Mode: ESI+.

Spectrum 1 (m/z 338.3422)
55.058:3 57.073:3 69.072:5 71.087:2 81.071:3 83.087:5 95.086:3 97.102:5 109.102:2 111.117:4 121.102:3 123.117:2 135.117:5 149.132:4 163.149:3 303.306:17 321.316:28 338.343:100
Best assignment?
[M+H]+ of FA 22:1 amide, C22H43NO; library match, given at the level the spectrum supports. RT = 4.5 min.
Peaks: 338.343: precursor | 321.316: C22H41O+ loss of NH3 | 303.306: C22H39+ loss of H2O + NH3 | 163.149: C12H19+ | 149.132: C11H17+ | 135.117: C10H15+ | 123.117: C9H15+ | 121.102: C9H13+ | 111.117: C8H15+ | 109.102: C8H13+ | 97.102: C7H13+ | 95.086: C7H11+ | 81.071: C6H9+ | 71.087: C5H11+

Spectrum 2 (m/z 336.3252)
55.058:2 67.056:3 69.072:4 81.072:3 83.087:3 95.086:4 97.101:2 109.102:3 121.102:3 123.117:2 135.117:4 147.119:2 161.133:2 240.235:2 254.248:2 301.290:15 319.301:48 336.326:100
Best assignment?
The ion is C22H42NO+. Confidence 0.99. RT = 3.8 min.
Peaks: 336.326: precursor | 319.301: C22H39O+ loss of NH3 | 301.290: C22H37+ loss of H2O + NH3 | 254.248: C16H32NO+ loss of C6H10 | 161.133: C12H17+ | 135.117: C10H15+ | 123.117: C9H15+ | 121.102: C9H13+ | 109.102: C8H13+ | 97.101: C7H13+ | 95.086: C7H11+ | 83.087: C6H11+

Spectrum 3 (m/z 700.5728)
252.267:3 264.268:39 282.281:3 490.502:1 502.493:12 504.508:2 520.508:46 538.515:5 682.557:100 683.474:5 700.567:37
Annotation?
Head-group and chain ions give hexosylceramide: HexCer 18:1;O2/16:0, C40H77NO8, [M+H]+. RT = 6.2 min.
Peaks: 700.567: precursor | 682.557: C40H76NO7+ loss of H2O | 520.508: C34H66NO2+ | 264.268: C18H34N+

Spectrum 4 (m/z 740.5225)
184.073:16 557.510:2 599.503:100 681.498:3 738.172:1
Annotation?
The ion is C41H75NO8P+. Class: Glycerophospholipids. Confidence 0.99. RT = 6.1 min.
Peaks: 599.503: C39H67O4+ | 184.073: C5H15NO4P+

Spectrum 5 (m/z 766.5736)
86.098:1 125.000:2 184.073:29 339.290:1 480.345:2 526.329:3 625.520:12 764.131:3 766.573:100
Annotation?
Lipid: PC O-36:5 (C44H80NO7P, [M+H]+). RT = 6.5 min.
Peaks: 766.573: precursor | 526.329: C28H49NO6P+ | 480.345: C24H51NO6P+ | 184.073: C5H15NO4P+ | 125.000: C2H6O4P+

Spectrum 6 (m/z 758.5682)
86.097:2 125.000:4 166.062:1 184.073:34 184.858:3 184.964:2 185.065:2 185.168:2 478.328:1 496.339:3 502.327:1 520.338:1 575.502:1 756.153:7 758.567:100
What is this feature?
Level 3: PC 34:2 | C42H80NO8P | [M+H]+. RT = 6.1 min.
Peaks: 758.567: precursor | 496.339: C24H51NO7P+ | 184.073: C5H15NO4P+ | 125.000: C2H6O4P+ | 86.097: C5H12N+

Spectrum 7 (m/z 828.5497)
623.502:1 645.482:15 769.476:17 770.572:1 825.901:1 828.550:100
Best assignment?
Ion C46H80NNaO8P+, likely [M+Na]+ of C46H80NO8P; structure open. Confidence 0.92. RT = 6.1 min.
Peaks: 828.550: precursor | 769.476: C43H71NaO8P+ loss of C3H9N

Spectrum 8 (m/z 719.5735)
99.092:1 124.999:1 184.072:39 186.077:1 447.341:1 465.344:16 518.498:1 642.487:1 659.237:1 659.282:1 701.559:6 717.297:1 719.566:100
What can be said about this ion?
Ion C39H80N2O7P+, likely [M+H]+ of C39H79N2O7P; structure open. Confidence 0.92. RT = 4.8 min.
Peaks: 719.566: precursor | 701.559: C39H78N2O6P+ loss of H2O | 465.344: C23H50N2O5P+ | 184.072: C5H15NO4P+

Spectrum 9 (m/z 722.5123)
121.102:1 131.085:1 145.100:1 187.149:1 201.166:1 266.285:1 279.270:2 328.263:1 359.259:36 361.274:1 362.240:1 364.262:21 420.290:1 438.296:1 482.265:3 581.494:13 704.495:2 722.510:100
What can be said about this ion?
Ion C41H73NO7P+, likely [M+H]+ of C41H72NO7P; structure open. Class: Glycerophospholipids. Confidence 0.99. RT = 6.3 min.
Peaks: 722.510: precursor | 581.494: C39H65O3+ | 482.265: C25H41NO6P+ | 359.259: C23H35O3+ | 279.270: C19H35O+

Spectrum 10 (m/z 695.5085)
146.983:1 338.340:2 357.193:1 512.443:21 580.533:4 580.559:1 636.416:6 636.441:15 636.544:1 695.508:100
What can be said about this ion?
Lipid SM 32:2;O2 (C37H73N2O6P, [M+Na]+); chains and positions are not fixed. Confidence 0.94. RT = 4.5 min.
Peaks: 695.508: precursor | 636.441: C34H64NNaO6P+ loss of C3H9N | 338.340: C22H44NO+ | 146.983: C2H5NaO4P+

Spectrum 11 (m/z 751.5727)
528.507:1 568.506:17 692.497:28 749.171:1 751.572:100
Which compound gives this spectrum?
Lipid SM 36:2;O2 (C41H81N2O6P, [M+Na]+); chains and positions are not fixed. Confidence 0.96. RT = 6.0 min.
Peaks: 751.572: precursor | 692.497: C38H72NNaO6P+ loss of C3H9N

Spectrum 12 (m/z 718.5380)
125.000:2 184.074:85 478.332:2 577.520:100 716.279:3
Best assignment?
The ion is C39H77NO8P+. Confidence 0.99. RT = 6.8 min.
Peaks: 577.520: C37H69O4+ | 184.074: C5H15NO4P+

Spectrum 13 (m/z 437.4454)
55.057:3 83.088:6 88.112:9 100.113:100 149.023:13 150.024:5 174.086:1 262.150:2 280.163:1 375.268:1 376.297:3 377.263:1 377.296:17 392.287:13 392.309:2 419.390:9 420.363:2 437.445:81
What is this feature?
Ion C28H57N2O+, likely [M+H]+ of C28H56N2O; structure open. Confidence 0.95. RT = 4.6 min.
Peaks: 437.445: precursor | 100.113: C6H14N+ | 88.112: C5H14N+

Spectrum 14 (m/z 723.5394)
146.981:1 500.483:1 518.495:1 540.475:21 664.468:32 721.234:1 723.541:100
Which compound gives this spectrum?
Ion C39H77N2NaO6P+, likely [M+Na]+ of C39H77N2O6P; structure open. Confidence 0.97. RT = 5.2 min.
Peaks: 723.541: precursor | 664.468: C36H68NNaO6P+ loss of C3H9N

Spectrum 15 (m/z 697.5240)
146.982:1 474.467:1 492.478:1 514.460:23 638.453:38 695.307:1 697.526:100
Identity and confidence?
Lipid SM 32:1;O2 (C37H75N2O6P, [M+Na]+); chains and positions are not fixed. Confidence 0.96. RT = 5.1 min.
Peaks: 697.526: precursor | 638.453: C34H66NNaO6P+ loss of C3H9N

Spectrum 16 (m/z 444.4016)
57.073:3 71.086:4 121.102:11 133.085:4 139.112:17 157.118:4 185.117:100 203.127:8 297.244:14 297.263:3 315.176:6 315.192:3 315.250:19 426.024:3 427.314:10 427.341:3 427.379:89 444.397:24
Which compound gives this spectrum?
Ion C26H54NO4+, likely [M+NH4]+ of C26H50O4; structure open. Confidence 0.99. RT = 5.6 min.
Possible structures for C26H50O4 [M+NH4]+ (probability): Dioctyl sebacate, CCCCCCCCOC(=O)CCCCCCCCC(=O)OCCCCCCCC, p=30% | bis (2ethylhexyl) sebacate, CCCCC(CC)COC(=O)CCCCCCCCC(=O)OCC(CC)CCCC, p=9% | bis(6-methylheptyl) decanedioate, CC(C)CCCCCOC(=O)CCCCCCCCC(=O)OCCCCCC(C)C, p=7% | none of these, p=54%
Peaks: 427.379: C26H51O4+ loss of NH3 | 203.127: C10H19O4+ | 185.117: C10H17O3+ | 139.112: C9H15O+ | 121.102: C9H13+

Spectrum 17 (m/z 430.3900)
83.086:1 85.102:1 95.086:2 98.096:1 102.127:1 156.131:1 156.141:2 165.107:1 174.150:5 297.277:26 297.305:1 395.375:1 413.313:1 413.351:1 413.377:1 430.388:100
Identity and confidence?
Ion C25H52NO4+, likely [M+H]+ of C25H51NO4; structure open. Confidence 0.94. RT = 4.1 min.
Possible structures for C25H51NO4 [M+H]+ (probability): CCCCCCCCCCCCCCCC(=O)OC(C)CN(CC(C)O)CC(C)O (in silico), p=17% | none of these, p=83%
Peaks: 430.388: precursor | 297.277: C19H37O2+ | 174.150: C9H20NO2+ | 95.086: C7H11+

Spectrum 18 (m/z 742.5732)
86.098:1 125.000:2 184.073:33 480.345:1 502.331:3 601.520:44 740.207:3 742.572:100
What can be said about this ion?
Level 3: PC O-34:3 | C42H80NO7P | [M+H]+. Sum composition; the individual chains are not resolved. RT = 6.5 min.
Peaks: 742.572: precursor | 601.520: C39H69O4+ | 502.331: C26H49NO6P+ | 184.073: C5H15NO4P+

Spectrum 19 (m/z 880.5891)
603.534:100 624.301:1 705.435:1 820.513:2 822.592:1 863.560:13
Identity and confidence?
[M+NH4]+ of PI 36:2, C45H83O13P (rule-based lipid annotation). RT = 6.0 min.
Peaks: 863.560: C45H84O13P+ loss of NH3 | 603.534: C39H71O4+

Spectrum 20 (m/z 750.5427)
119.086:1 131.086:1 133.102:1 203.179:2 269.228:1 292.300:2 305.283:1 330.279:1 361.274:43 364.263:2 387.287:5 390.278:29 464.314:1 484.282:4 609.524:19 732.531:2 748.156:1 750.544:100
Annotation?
Ion C43H77NO7P+, likely [M+H]+ of C43H76NO7P; structure open. Confidence 0.99. RT = 6.8 min.
Peaks: 750.544: precursor | 732.531: C43H75NO6P+ loss of H2O | 609.524: C41H69O3+ | 484.282: C25H43NO6P+ | 387.287: C25H39O3+ | 361.274: C23H37O3+ | 292.300: C20H38N+ | 203.179: C15H23+

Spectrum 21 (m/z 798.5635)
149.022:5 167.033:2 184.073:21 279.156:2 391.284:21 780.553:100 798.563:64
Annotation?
Ion C44H81NO9P+, likely [M+H]+ of C44H80NO9P; structure open. Confidence 0.91. RT = 4.5 min.
Peaks: 798.563: precursor | 780.553: C44H79NO8P+ loss of H2O | 391.284: C24H39O4+ | 184.073: C5H15NO4P+ | 149.022: C8H5O3+

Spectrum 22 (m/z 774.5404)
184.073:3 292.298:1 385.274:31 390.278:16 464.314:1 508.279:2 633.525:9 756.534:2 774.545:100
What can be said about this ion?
The ion is C45H77NO7P+. Confidence 1.00. RT = 6.7 min.
Peaks: 774.545: precursor | 756.534: C45H75NO6P+ loss of H2O | 633.525: C43H69O3+ | 508.279: C27H43NO6P+ | 184.073: C5H15NO4P+

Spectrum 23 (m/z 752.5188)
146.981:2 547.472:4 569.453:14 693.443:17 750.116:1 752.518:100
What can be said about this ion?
Ion C40H76NNaO8P+, likely [M+Na]+ of C40H76NO8P; structure open. Confidence 0.98. RT = 5.6 min.
Peaks: 752.518: precursor | 693.443: C37H67NaO8P+ loss of C3H9N | 146.981: C2H5NaO4P+

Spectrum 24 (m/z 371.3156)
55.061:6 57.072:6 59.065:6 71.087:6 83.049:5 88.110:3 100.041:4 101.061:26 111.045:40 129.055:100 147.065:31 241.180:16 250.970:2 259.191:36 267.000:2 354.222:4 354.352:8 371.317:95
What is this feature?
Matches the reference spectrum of Di(2-ethylhexyl) adipate. Formula C22H42O4, ion [M+H]+, structure CCCCC(CC)COC(=O)CCCCC(=O)OCC(CC)CCCC. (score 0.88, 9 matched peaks). RT = 4.3 min.
Peaks: 371.317: precursor | 259.191: C14H27O4+ from *OC(=O)CCCCC(=O)OCC(CC)CCCC | 241.180: C14H25O3+ from *C(=O)CCCCC(=O)OCC(CC)CCCC | 147.065: C6H11O4+ | 129.055: C6H9O3+ | 111.045: C6H7O2+ | 101.061: C5H9O2+ | 83.049: C5H7O+

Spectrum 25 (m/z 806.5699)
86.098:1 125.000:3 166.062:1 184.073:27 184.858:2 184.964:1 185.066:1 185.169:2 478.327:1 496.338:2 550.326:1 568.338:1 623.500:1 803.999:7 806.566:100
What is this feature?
PC 38:6, C46H80NO8P, [M+H]+; phosphatidylcholine by its class-specific fragments. RT = 6.1 min.
Peaks: 806.566: precursor | 550.326: C30H49NO6P+ | 496.338: C24H51NO7P+ | 184.073: C5H15NO4P+ | 125.000: C2H6O4P+ | 86.098: C5H12N+

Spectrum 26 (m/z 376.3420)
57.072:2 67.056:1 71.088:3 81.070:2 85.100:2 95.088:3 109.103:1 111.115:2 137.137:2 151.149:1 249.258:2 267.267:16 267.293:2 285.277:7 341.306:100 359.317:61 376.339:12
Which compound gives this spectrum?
Ion C21H46NO4+, likely [M+NH4]+ of C21H42O4; structure open. Confidence 1.00. RT = 3.7 min.
Peaks: 376.339: precursor | 359.317: C21H43O4+ loss of NH3 | 341.306: C21H41O3+ loss of H2O + NH3 | 285.277: C18H37O2+ loss of C3H9NO2 | 267.267: C18H35O+

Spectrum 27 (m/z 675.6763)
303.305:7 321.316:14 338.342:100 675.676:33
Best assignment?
The ion is C44H87N2O2+. Class: Fatty Acyls. Confidence 0.98. RT = 4.5 min.
Peaks: 675.676: precursor | 338.342: C22H44NO+ | 321.316: C22H41O+ | 303.305: C22H39+

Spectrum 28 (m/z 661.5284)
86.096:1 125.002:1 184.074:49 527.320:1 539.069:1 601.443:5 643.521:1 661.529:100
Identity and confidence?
Fragments are those of a sphingomyelin. Mass fits SM 31:1;O2, C36H73N2O6P, as [M+H]+. RT = 4.7 min.
Peaks: 661.529: precursor | 184.074: C5H15NO4P+

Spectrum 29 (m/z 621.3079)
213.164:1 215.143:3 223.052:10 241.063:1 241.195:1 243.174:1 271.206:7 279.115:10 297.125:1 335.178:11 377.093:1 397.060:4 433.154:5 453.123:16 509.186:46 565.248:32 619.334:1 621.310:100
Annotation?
Ion C33H51O7P2+, likely [M+H]+ of C33H50O7P2; structure open. Confidence 0.95. RT = 4.7 min.
Possible structures for C33H50O7P2 [M+H]+ (probability): CC(C)(C)c1ccc(OP2OCC3(CO2)COP(=O)(Oc2ccc(C(C)(C)C)cc2C(C)(C)C)OC3)c(C(C)(C)C)c1, p=30% | CC(C)(C)c1ccc(OP2(=O)OCC3(CO2)COP(=O)(c2ccc(C(C)(C)C)cc2C(C)(C)C)OC3)c(C(C)(C)C)c1 (in silico), p=4% | none of these, p=66%
Peaks: 621.310: precursor | 565.248: C29H43O7P2+ loss of C4H8 | 509.186: C25H35O7P2+ | 453.123: C21H27O7P2+ | 433.154: C19H31O7P2+ | 397.060: C17H19O7P2+ | 271.206: C19H27O+ | 223.052: C11H12O3P+ | 215.143: C15H19O+

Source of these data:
Species named by the depositors: Homo sapiens
Title: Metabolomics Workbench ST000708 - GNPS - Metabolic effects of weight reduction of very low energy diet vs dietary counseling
Tags: Metabolomics Workbench, ST000708, MS analysis
